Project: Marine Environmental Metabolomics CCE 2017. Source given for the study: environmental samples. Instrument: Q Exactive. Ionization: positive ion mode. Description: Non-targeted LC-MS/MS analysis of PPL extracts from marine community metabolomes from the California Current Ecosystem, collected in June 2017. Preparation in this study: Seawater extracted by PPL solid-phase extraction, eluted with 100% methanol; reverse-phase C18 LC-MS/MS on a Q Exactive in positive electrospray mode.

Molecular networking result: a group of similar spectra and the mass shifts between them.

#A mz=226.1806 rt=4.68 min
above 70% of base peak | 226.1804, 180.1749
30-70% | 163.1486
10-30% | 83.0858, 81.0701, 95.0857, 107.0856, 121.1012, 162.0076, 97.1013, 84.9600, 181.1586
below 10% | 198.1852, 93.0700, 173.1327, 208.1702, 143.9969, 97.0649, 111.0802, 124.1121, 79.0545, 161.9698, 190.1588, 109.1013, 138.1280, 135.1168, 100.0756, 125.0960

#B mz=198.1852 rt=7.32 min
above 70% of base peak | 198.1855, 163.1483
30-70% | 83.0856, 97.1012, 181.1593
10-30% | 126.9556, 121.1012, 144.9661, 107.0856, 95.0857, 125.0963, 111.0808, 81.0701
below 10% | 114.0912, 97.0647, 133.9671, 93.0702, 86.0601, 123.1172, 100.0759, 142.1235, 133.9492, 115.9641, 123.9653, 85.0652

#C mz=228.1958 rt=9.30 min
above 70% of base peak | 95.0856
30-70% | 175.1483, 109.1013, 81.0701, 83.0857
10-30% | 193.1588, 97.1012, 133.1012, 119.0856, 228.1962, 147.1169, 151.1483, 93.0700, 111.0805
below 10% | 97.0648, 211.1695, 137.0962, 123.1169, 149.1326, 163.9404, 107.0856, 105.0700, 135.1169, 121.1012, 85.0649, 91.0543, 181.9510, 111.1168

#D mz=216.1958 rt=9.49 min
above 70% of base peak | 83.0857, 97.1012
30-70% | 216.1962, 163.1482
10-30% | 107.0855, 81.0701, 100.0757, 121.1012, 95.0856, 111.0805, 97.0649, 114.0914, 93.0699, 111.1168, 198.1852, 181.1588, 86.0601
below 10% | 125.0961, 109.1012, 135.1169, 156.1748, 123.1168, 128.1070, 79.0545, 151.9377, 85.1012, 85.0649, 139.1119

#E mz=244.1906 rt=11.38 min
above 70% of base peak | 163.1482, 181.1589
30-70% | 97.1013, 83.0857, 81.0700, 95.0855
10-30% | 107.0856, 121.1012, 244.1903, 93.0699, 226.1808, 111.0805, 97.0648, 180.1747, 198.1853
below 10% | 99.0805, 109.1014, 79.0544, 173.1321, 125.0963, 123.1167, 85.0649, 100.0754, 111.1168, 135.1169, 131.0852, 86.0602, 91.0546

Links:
E vs D: delta m/z 27.9948, +CO
E vs B: delta m/z 46.0054, +CH2O2
E vs A: delta m/z 18.0099, +H2O
C vs D: delta m/z 12.0000, +C

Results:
E: C13H25NO3, [M+H]+: N-Undecanoylglycine or an isomer (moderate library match). CCCCCCCCCCC(=O)NCC(=O)O Chain isomers are possible.
D: Fragment formulas: 163.1482 C12H19+, 107.0855 C8H11+, 100.0757 C5H10NO+, 97.1012 C7H13+, 83.0857 C6H11+, 81.0701 C6H9+. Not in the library, but it fragments like 3-hydroxylauric acid (CCCCCCCCCC(O)CC(=O)O) offset by -0.9840 = +HN -O. Formula C12H25NO2, [M+H]+. Probably O replaced by NH (such as acid to amide); the site is not known. The scaffold is a hypothesis.
B: Composition C12H24NO+; not identified further.
A: Composition C13H24NO2+; not identified further.
C: Fragments: 175.1483 C13H19+, 95.0856 C7H11+. Composition C13H26NO2+; not identified further. Confidence 1.00.
